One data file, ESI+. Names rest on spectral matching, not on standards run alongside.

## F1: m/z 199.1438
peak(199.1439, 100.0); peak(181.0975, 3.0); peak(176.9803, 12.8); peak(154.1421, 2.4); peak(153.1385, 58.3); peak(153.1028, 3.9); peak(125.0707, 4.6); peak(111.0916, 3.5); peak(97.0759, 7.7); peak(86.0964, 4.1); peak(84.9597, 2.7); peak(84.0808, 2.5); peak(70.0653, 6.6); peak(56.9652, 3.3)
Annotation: Composition C10H19N2O2+; not identified further. Class: Carboxylic acids and derivatives. Retention time: 56 s.
Annotated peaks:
- 70.0653: C4H8N+
- 84.0808: C5H10N+
- 86.0964: C5H12N+
- 97.0759: C5H9N2+
- 111.0916: C6H11N2+ (loss of C4H8O2)
- 125.0707: C6H9N2O+ (loss of C4H10O)
- 153.1028: C8H13N2O+ (loss of C2H6O)
- 153.1385: C9H17N2+ (loss of CH2O2)
- 199.1439: C10H19N2O2+ precursor

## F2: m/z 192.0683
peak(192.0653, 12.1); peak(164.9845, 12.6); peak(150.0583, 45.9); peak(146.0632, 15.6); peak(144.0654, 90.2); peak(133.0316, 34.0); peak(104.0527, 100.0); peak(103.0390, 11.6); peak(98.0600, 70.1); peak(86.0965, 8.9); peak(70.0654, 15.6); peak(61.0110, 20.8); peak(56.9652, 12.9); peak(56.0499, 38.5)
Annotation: [M+H]+ of C7H13NO3S. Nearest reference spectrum N-acetyl-dl-methionine, CSCCC(N=C(C)O)C(=O)O; the fit is partial, so an isomer is as likely. The spectrum does not separate it from CCCC(=O)NC(CS)C(=O)O. (Carboxylic acids and derivatives). Retention time: 55 s.
Annotated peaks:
- 56.0499: C3H6N+
- 61.0110: C2H5S+
- 98.0600: C5H8NO+ (loss of C2H6O2S)
- 104.0527: C4H10NS+ (loss of C3H4O3)
- 133.0316: C5H9O2S+ (loss of C2H5NO)
- 144.0654: C6H10NO3+ (loss of CH4S)
- 146.0632: C6H12NOS+ (loss of CH2O2)
- 150.0583: C5H12NO2S+ (loss of C2H2O)

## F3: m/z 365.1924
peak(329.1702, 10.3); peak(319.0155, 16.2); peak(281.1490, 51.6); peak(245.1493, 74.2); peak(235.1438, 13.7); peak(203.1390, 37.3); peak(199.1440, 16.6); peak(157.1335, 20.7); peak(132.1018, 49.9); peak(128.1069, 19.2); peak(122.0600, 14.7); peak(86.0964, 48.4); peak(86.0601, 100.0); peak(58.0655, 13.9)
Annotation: Ion C15H29N2O8+, likely [M+H]+ of C15H28N2O8; structure open. Class: Carboxylic acids and derivatives. Retention time: 53 s.
Annotated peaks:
- 58.0655: C3H8N+
- 86.0601: C4H8NO+
- 86.0964: C5H12N+
- 122.0600: C7H8NO+
- 128.1069: C7H14NO+
- 132.1018: C6H14NO2+
- 157.1335: C8H17N2O+
- 199.1440: C10H19N2O2+
- 203.1390: C9H19N2O3+
- 235.1438: C13H19N2O2+
- 245.1493: C11H21N2O4+
- 281.1490: C14H21N2O4+ (loss of CH8O4)
- 329.1702: C15H25N2O6+ (loss of 2 H2O)

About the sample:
Source: Homo sapiens
Instrument: Q Exactive
Study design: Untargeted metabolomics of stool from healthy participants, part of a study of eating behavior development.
Method: C18 RP-UHPLC, Q Exactive, positive mode
Material: stool
Clinical group: healthy
Extract: ethanol-water (9:1)
Title: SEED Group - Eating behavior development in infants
Keywords: Metabolomics
Repository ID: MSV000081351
